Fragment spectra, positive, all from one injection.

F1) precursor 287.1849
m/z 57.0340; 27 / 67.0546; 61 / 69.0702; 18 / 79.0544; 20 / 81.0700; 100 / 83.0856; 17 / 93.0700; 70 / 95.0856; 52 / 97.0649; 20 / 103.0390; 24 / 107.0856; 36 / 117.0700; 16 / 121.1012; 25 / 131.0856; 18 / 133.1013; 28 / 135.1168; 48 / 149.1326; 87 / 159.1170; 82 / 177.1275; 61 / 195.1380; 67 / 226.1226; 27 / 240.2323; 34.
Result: Composition C15H27O5+; not identified further. RT = 4.3 min.
Assigned peaks: 57.0340: C3H5O+ | 67.0546: C5H7+ | 69.0702: C5H9+ | 79.0544: C6H7+ | 81.0700: C6H9+ | 83.0856: C6H11+ | 93.0700: C7H9+ | 95.0856: C7H11+ | 97.0649: C6H9O+ | 103.0390: C4H7O3+ | 107.0856: C8H11+ | 117.0700: C9H9+ | 121.1012: C9H13+ | 131.0856: C10H11+ | 135.1168: C10H15+ | 149.1326: C11H17+ | 159.1170: C12H15+ | 177.1275: C12H17O+ | 195.1380: C12H19O2+ (loss of C3H8O3)

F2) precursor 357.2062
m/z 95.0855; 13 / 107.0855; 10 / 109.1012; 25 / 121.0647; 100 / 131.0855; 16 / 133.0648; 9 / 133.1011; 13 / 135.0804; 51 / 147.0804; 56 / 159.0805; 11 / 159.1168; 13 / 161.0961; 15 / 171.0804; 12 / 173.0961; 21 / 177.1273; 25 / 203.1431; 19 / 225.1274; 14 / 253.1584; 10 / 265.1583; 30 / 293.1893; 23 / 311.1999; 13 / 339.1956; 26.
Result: Composition C22H29O4+; not identified further. Likely class: Steroids and steroid derivatives. RT = 4.3 min.
Assigned peaks: 95.0855: C7H11+ | 107.0855: C8H11+ | 109.1012: C8H13+ | 121.0647: C8H9O+ | 131.0855: C10H11+ | 133.0648: C9H9O+ | 135.0804: C9H11O+ | 147.0804: C10H11O+ | 159.0805: C11H11O+ | 159.1168: C12H15+ | 161.0961: C11H13O+ | 171.0804: C12H11O+ | 173.0961: C12H13O+ | 177.1273: C12H17O+ | 203.1431: C14H19O+ | 225.1274: C16H17O+ | 253.1584: C18H21O+ | 265.1583: C19H21O+ (loss of C3H8O3) | 293.1893: C21H25O+ (loss of CH2O2 + H2O) | 311.1999: C21H27O2+ (loss of CH2O2) | 339.1956: C22H27O3+ (loss of H2O)

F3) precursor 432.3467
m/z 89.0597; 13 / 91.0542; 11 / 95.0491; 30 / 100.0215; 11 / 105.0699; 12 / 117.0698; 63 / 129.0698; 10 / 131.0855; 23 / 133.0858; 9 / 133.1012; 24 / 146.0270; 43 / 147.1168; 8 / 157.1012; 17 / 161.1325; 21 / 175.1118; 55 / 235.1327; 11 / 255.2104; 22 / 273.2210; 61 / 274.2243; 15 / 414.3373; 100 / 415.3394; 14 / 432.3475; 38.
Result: Composition C27H46NO3+; not identified further. RT = 4.4 min.
Assigned peaks: 91.0542: C7H7+ | 95.0491: C6H7O+ | 105.0699: C8H9+ | 117.0698: C9H9+ | 129.0698: C10H9+ | 131.0855: C10H11+ | 147.1168: C11H15+ | 157.1012: C12H13+ | 161.1325: C12H17+ | 175.1118: C12H15O+ | 235.1327: C14H19O3+ | 255.2104: C19H27+ | 273.2210: C19H29O+ | 414.3373: C27H44NO2+ (loss of H2O) | 432.3475: precursor

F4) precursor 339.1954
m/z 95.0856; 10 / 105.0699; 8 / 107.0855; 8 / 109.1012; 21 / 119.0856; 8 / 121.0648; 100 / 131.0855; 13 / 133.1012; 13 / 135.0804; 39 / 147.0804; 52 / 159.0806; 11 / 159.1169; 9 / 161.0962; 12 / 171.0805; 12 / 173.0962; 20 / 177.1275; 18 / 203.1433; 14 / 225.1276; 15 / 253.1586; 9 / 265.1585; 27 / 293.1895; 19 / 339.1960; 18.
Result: Level 3: related to the [M+H]+ ion of 17alpha-Ethinylestradiol-3-methylether, C#CC1(O)CCC2C3CCc4cc(OC)ccc4C3CCC21C, with +CO (+27.9949 Da). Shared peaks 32, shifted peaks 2. That gives C22H26O3 ([M+H]+). The link is tentative. Possibly an in-source product of F2. RT = 4.4 min.
Assigned peaks: 95.0856: C7H11+ | 105.0699: C8H9+ | 107.0855: C8H11+ | 109.1012: C8H13+ | 119.0856: C9H11+ | 121.0648: C8H9O+ | 131.0855: C10H11+ | 135.0804: C9H11O+ | 147.0804: C10H11O+ | 159.0806: C11H11O+ | 159.1169: C12H15+ | 161.0962: C11H13O+ | 171.0805: C12H11O+ | 173.0962: C12H13O+ | 177.1275: C12H17O+ | 225.1276: C16H17O+ | 265.1585: C19H21O+ (loss of C3H6O2) | 293.1895: C21H25O+ (loss of CH2O2) | 339.1960: precursor

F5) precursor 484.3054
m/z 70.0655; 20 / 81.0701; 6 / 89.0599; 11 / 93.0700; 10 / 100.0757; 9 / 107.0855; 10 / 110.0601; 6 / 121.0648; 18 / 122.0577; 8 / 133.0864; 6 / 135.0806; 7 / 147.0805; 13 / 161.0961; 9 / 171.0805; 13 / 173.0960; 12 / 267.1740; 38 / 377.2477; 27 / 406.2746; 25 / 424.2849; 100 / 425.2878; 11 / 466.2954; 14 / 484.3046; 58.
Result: Tentative composition C29H42NO5+. RT = 4.4 min.
Assigned peaks: 70.0655: C4H8N+ | 81.0701: C6H9+ | 93.0700: C7H9+ | 100.0757: C5H10NO+ | 107.0855: C8H11+ | 110.0601: C6H8NO+ | 121.0648: C8H9O+ | 135.0806: C9H11O+ | 147.0805: C10H11O+ | 161.0961: C11H13O+ | 171.0805: C12H11O+ | 173.0960: C12H13O+ | 267.1740: C19H23O+ | 377.2477: C26H33O2+ | 406.2746: C27H36NO2+ (loss of C2H6O3) | 424.2849: C27H38NO3+ (loss of C2H4O2) | 466.2954: C29H40NO4+ (loss of H2O) | 484.3046: precursor

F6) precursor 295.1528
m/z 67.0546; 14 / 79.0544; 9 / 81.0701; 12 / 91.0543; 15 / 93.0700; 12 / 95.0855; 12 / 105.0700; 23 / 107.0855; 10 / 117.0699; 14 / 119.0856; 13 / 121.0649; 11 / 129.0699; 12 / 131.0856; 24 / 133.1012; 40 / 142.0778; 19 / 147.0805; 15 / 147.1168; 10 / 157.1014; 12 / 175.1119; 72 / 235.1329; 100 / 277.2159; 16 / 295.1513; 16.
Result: Ion C16H23O5+, likely [M+H]+ of C16H22O5; structure open. RT = 4.4 min.
Assigned peaks: 67.0546: C5H7+ | 79.0544: C6H7+ | 81.0701: C6H9+ | 91.0543: C7H7+ | 93.0700: C7H9+ | 95.0855: C7H11+ | 105.0700: C8H9+ | 107.0855: C8H11+ | 117.0699: C9H9+ | 119.0856: C9H11+ | 121.0649: C8H9O+ | 129.0699: C10H9+ | 131.0856: C10H11+ | 142.0778: C11H10+• | 147.0805: C10H11O+ | 147.1168: C11H15+ | 157.1014: C12H13+ | 175.1119: C12H15O+ | 235.1329: C14H19O3+ (loss of C2H4O2) | 295.1513: precursor

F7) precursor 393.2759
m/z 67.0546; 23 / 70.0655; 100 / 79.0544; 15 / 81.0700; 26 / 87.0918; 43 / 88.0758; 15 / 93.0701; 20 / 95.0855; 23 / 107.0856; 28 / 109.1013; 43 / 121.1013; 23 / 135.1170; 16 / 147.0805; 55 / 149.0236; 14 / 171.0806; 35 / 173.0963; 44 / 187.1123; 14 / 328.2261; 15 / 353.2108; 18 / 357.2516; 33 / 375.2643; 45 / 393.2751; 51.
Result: Composition C22H37N2O4+; not identified further. RT = 4.5 min.
Assigned peaks: 67.0546: C5H7+ | 70.0655: C4H8N+ | 79.0544: C6H7+ | 81.0700: C6H9+ | 87.0918: C4H11N2+ | 88.0758: C4H10NO+ | 93.0701: C7H9+ | 95.0855: C7H11+ | 107.0856: C8H11+ | 109.1013: C8H13+ | 121.1013: C9H13+ | 135.1170: C10H15+ | 147.0805: C10H11O+ | 149.0236: C8H5O3+ | 171.0806: C12H11O+ | 173.0963: C12H13O+ | 187.1123: C13H15O+ | 328.2261: C21H30NO2+ (loss of CH7NO2) | 357.2516: C22H33N2O2+ (loss of 2 H2O) | 375.2643: C22H35N2O3+ (loss of H2O) | 393.2751: precursor

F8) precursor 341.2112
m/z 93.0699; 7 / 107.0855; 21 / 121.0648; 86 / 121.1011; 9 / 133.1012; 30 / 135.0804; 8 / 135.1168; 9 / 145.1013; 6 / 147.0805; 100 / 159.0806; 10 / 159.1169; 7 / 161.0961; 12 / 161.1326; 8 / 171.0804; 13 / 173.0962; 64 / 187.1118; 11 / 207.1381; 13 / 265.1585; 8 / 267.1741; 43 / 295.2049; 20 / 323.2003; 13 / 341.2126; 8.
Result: Composition C22H29O3+; not identified further. Likely class: Steroids and steroid derivatives. RT = 4.5 min.
Assigned peaks: 93.0699: C7H9+ | 107.0855: C8H11+ | 121.0648: C8H9O+ | 121.1011: C9H13+ | 135.0804: C9H11O+ | 135.1168: C10H15+ | 145.1013: C11H13+ | 147.0805: C10H11O+ | 159.0806: C11H11O+ | 159.1169: C12H15+ | 161.0961: C11H13O+ | 161.1326: C12H17+ | 171.0804: C12H11O+ | 173.0962: C12H13O+ | 187.1118: C13H15O+ | 207.1381: C13H19O2+ | 265.1585: C19H21O+ (loss of C3H8O2) | 267.1741: C19H23O+ (loss of C3H6O2) | 295.2049: C21H27O+ (loss of CH2O2) | 323.2003: C22H27O2+ (loss of H2O) | 341.2126: precursor

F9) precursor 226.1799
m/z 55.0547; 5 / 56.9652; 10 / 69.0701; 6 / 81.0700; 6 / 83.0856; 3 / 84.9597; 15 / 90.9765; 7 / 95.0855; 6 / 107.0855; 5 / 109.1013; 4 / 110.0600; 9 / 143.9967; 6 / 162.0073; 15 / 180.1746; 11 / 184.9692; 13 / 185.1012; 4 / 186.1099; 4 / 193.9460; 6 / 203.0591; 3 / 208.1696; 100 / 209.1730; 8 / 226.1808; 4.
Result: Composition C13H24NO2+; not identified further. RT = 4.5 min.
Assigned peaks: 55.0547: C4H7+ | 69.0701: C5H9+ | 81.0700: C6H9+ | 95.0855: C7H11+ | 107.0855: C8H11+ | 110.0600: C6H8NO+ | 180.1746: C12H22N+ (loss of CH2O2) | 208.1696: C13H22NO+ (loss of H2O) | 226.1808: precursor

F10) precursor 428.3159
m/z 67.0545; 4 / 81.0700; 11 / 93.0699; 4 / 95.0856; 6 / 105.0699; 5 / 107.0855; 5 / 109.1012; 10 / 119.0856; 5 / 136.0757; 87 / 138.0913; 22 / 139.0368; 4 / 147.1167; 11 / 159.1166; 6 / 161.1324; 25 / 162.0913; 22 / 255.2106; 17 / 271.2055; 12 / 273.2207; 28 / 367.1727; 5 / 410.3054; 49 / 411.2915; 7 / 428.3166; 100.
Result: Composition C27H42NO3+; not identified further. Likely class: Steroids and steroid derivatives. RT = 4.6 min.
Assigned peaks: 67.0545: C5H7+ | 81.0700: C6H9+ | 93.0699: C7H9+ | 95.0856: C7H11+ | 105.0699: C8H9+ | 107.0855: C8H11+ | 109.1012: C8H13+ | 119.0856: C9H11+ | 136.0757: C8H10NO+ | 138.0913: C8H12NO+ | 147.1167: C11H15+ | 159.1166: C12H15+ | 161.1324: C12H17+ | 162.0913: C10H12NO+ | 255.2106: C19H27+ | 271.2055: C19H27O+ | 273.2207: C19H29O+ | 410.3054: C27H40NO2+ (loss of H2O) | 411.2915: C27H39O3+ (loss of NH3) | 428.3166: precursor

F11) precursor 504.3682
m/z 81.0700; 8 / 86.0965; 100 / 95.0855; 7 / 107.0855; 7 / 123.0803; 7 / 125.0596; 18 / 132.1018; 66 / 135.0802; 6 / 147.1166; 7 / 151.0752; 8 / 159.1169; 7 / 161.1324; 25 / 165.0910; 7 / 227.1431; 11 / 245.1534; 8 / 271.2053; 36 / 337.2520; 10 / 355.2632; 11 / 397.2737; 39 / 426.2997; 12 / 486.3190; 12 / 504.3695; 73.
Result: Ion C30H50NO5+, likely [M+H]+ of C30H49NO5; structure open. Likely class: Steroids and steroid derivatives. RT = 4.6 min.
Assigned peaks: 81.0700: C6H9+ | 86.0965: C5H12N+ | 95.0855: C7H11+ | 107.0855: C8H11+ | 123.0803: C8H11O+ | 125.0596: C7H9O2+ | 132.1018: C6H14NO2+ | 135.0802: C9H11O+ | 147.1166: C11H15+ | 151.0752: C9H11O2+ | 159.1169: C12H15+ | 161.1324: C12H17+ | 165.0910: C10H13O2+ | 227.1431: C16H19O+ | 245.1534: C16H21O2+ | 271.2053: C19H27O+ | 355.2632: C24H35O2+ | 426.2997: C27H40NO3+ (loss of C3H10O2) | 504.3695: precursor

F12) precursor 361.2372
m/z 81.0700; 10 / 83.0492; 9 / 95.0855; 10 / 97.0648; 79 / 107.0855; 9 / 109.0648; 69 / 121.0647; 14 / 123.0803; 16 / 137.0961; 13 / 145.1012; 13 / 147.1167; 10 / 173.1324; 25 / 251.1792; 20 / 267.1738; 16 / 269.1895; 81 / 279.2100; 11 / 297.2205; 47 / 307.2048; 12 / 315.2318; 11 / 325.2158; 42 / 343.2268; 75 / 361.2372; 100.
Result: Ion C22H33O4+, likely [M+H]+ of C22H32O4; structure open. Likely class: Steroids and steroid derivatives. RT = 4.7 min.
Assigned peaks: 81.0700: C6H9+ | 83.0492: C5H7O+ | 95.0855: C7H11+ | 97.0648: C6H9O+ | 107.0855: C8H11+ | 109.0648: C7H9O+ | 121.0647: C8H9O+ | 123.0803: C8H11O+ | 137.0961: C9H13O+ | 145.1012: C11H13+ | 147.1167: C11H15+ | 173.1324: C13H17+ | 251.1792: C19H23+ | 267.1738: C19H23O+ (loss of C3H10O3) | 269.1895: C19H25O+ (loss of C3H8O3) | 279.2100: C21H27+ (loss of CH6O4) | 297.2205: C21H29O+ (loss of CH2O2 + H2O) | 307.2048: C22H27O+ (loss of 3 H2O) | 315.2318: C21H31O2+ (loss of CH2O2) | 325.2158: C22H29O2+ (loss of 2 H2O) | 343.2268: C22H31O3+ (loss of H2O) | 361.2372: precursor
Candidates for C22H32O4 [M+H]+, with the chance of each: 9alpha-hydroxy-3-oxo-23,24-bisnorchol-4-en-22-oate, CC(C(=O)O)C1CCC2C3CCC4=CC(=O)CCC4(C)C3(O)CCC12C (10%) | CC(C(=O)O)C1CC2=CC(=O)CCC2(C)C2CCC3(C)C(O)CCC3C12 (3%) | something else (87%)

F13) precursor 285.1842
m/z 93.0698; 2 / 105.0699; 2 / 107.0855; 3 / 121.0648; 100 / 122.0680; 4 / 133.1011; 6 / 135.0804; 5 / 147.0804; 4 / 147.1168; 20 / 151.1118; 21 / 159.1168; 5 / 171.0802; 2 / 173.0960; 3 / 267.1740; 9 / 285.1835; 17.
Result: Neutral formula C19H24O2 ([M+H]+); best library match Androsta-1,4-Dien-3,17-Dione, SMILES O=C1C=CC2(C)C(=C1)CCC1C2CCC2(C)C(=O)CCC12. Compound class: Steroids and steroid derivatives. RT = 4.7 min.
Assigned peaks: 93.0698: C7H9+ | 105.0699: C8H9+ | 107.0855: C8H11+ | 121.0648: C8H9O+ | 135.0804: C9H11O+ | 147.0804: C10H11O+ | 147.1168: C11H15+ | 151.1118: C10H15O+ | 159.1168: C12H15+ | 171.0802: C12H11O+ | 173.0960: C12H13O+ | 267.1740: C19H23O+ (loss of H2O) | 285.1835: precursor

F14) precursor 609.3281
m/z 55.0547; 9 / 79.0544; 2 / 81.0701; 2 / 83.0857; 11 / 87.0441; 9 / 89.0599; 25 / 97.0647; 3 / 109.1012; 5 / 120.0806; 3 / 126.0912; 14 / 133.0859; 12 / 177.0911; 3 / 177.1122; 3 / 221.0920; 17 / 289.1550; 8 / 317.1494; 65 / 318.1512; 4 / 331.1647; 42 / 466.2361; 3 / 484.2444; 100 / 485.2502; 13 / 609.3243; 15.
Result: Ion C33H45N4O7+, likely [M+H]+ of C33H44N4O7; structure open. Likely class: Tetrapyrroles and derivatives. RT = 4.7 min.
Assigned peaks: 55.0547: C4H7+ | 83.0857: C6H11+ | 87.0441: C4H7O2+ | 109.1012: C8H13+ | 126.0912: C7H12NO+ | 221.0920: C11H13N2O3+ | 289.1550: C16H21N2O3+ | 317.1494: C17H21N2O4+ | 331.1647: C18H23N2O4+ | 484.2444: C26H34N3O6+ | 609.3243: precursor

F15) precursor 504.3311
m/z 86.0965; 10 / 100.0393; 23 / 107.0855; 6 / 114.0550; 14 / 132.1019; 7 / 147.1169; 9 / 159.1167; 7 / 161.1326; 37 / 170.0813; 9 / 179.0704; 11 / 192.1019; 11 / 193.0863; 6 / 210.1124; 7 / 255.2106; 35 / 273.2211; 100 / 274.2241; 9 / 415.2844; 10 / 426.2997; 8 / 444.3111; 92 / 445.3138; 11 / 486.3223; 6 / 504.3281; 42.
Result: Composition C29H46NO6+; not identified further. Likely class: Steroids and steroid derivatives. RT = 4.7 min.
Assigned peaks: 86.0965: C5H12N+ | 100.0393: C4H6NO2+ | 107.0855: C8H11+ | 114.0550: C5H8NO2+ | 132.1019: C6H14NO2+ | 147.1169: C11H15+ | 159.1167: C12H15+ | 161.1326: C12H17+ | 170.0813: C8H12NO3+ | 179.0704: C10H11O3+ | 192.1019: C11H14NO2+ | 193.0863: C11H13O3+ | 210.1124: C11H16NO3+ | 255.2106: C19H27+ | 273.2211: C19H29O+ | 415.2844: C26H39O4+ (loss of C3H7NO2) | 426.2997: C27H40NO3+ (loss of C2H6O3) | 444.3111: C27H42NO4+ (loss of C2H4O2) | 486.3223: C29H44NO5+ (loss of H2O) | 504.3281: precursor

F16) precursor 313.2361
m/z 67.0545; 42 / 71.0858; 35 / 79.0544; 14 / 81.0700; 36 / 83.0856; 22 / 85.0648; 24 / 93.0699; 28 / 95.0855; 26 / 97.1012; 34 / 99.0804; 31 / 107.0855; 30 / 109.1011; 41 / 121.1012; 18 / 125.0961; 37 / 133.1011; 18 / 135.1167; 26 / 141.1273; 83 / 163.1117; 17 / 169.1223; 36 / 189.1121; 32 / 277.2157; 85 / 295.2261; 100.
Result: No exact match. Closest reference: FA 18:2;O ([M+H]+ 297.2424), shifted by +15.9949 (+O). 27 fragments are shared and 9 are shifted. Ion C18H33O4+, neutral C18H32O4. The scaffold is a hypothesis. RT = 4.7 min.
Assigned peaks: 67.0545: C5H7+ | 71.0858: C5H11+ | 79.0544: C6H7+ | 81.0700: C6H9+ | 83.0856: C6H11+ | 85.0648: C5H9O+ | 93.0699: C7H9+ | 95.0855: C7H11+ | 97.1012: C7H13+ | 99.0804: C6H11O+ | 107.0855: C8H11+ | 109.1011: C8H13+ | 121.1012: C9H13+ | 125.0961: C8H13O+ | 135.1167: C10H15+ | 163.1117: C11H15O+ | 169.1223: C10H17O2+ | 189.1121: C9H17O4+ | 277.2157: C18H29O2+ (loss of 2 H2O) | 295.2261: C18H31O3+ (loss of H2O)

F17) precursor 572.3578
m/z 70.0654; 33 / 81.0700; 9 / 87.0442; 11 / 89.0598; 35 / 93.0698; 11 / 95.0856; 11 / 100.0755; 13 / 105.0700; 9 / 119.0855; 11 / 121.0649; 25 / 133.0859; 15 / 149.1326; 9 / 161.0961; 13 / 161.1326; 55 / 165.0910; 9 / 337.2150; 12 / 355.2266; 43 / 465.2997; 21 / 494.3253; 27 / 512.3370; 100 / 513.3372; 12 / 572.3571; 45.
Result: Composition C33H50NO7+; not identified further. RT = 4.7 min.
Assigned peaks: 70.0654: C4H8N+ | 81.0700: C6H9+ | 87.0442: C4H7O2+ | 93.0698: C7H9+ | 95.0856: C7H11+ | 100.0755: C5H10NO+ | 105.0700: C8H9+ | 119.0855: C9H11+ | 121.0649: C8H9O+ | 149.1326: C11H17+ | 161.0961: C11H13O+ | 161.1326: C12H17+ | 165.0910: C10H13O2+ | 337.2150: C23H29O2+ | 355.2266: C23H31O3+ | 465.2997: C30H41O4+ | 494.3253: C31H44NO4+ (loss of C2H6O3) | 512.3370: C31H46NO5+ (loss of C2H4O2) | 572.3571: precursor

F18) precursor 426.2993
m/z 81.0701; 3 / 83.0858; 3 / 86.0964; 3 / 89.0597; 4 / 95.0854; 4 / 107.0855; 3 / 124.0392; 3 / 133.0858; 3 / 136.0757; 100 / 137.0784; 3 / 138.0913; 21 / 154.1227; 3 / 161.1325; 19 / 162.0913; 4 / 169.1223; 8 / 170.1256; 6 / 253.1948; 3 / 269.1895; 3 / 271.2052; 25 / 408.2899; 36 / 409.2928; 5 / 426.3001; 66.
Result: Composition C27H40NO3+; not identified further. Likely class: Steroids and steroid derivatives. RT = 4.8 min.
Assigned peaks: 95.0854: C7H11+ | 136.0757: C8H10NO+ | 138.0913: C8H12NO+ | 161.1325: C12H17+ | 162.0913: C10H12NO+ | 169.1223: C10H17O2+ | 271.2052: C19H27O+ | 408.2899: C27H38NO2+ (loss of H2O) | 426.3001: precursor

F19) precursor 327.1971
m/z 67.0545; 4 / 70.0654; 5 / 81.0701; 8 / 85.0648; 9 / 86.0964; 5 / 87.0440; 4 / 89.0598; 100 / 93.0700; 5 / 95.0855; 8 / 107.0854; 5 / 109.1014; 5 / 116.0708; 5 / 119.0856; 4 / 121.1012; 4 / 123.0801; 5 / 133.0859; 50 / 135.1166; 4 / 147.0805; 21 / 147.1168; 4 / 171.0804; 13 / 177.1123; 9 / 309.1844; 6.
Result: Composition C21H27O3+; not identified further. RT = 4.8 min.
Assigned peaks: 81.0701: C6H9+ | 85.0648: C5H9O+ | 93.0700: C7H9+ | 95.0855: C7H11+ | 107.0854: C8H11+ | 109.1014: C8H13+ | 121.1012: C9H13+ | 123.0801: C8H11O+ | 135.1166: C10H15+ | 147.0805: C10H11O+ | 171.0804: C12H11O+ | 309.1844: C21H25O2+ (loss of H2O)

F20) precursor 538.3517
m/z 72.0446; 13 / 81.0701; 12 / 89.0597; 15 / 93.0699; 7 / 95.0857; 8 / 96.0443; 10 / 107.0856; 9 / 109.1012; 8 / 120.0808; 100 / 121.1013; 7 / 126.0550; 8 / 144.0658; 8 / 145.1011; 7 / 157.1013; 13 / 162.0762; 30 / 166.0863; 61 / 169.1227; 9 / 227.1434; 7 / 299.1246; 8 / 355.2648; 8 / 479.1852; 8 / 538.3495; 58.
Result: Ion C33H48NO5+, likely [M+H]+ of C33H47NO5; structure open. Likely class: Steroids and steroid derivatives. RT = 4.9 min.
Assigned peaks: 72.0446: C3H6NO+ | 81.0701: C6H9+ | 93.0699: C7H9+ | 95.0857: C7H11+ | 96.0443: C5H6NO+ | 107.0856: C8H11+ | 109.1012: C8H13+ | 120.0808: C8H10N+ | 121.1013: C9H13+ | 126.0550: C6H8NO2+ | 144.0658: C6H10NO3+ | 145.1011: C11H13+ | 157.1013: C12H13+ | 162.0762: C6H12NO4+ | 166.0863: C9H12NO2+ | 169.1227: C10H17O2+ | 227.1434: C16H19O+ | 355.2648: C24H35O2+ | 538.3495: precursor
Candidates, with the chance of each: 7-oxophenylalaninolithocholic acid, CC(CCC(=O)NC(Cc1ccccc1)C(=O)O)C1CCC2C3C(=O)CC4CC(O)CCC4(C)C3CCC12C as [M+H]+ (14%) | Phe-CA, CC(CCC(=O)NC(Cc1ccccc1)C(=O)O)C1CCC2C3C(O)CC4CC(O)CCC4(C)C3CC(O)C12C as [M+H-H2O]+ (3%) | something else (83%)

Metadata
Organism or sample type: Homo sapiens
MS platform: Q Exactive
Study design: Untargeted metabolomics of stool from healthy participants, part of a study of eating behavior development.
Clinical group: healthy
Extract: ethanol-water (9:1)
Method: C18 RP-UHPLC, Q Exactive, positive mode
Material: stool
Data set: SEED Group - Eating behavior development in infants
Keywords: Metabolomics
Accession: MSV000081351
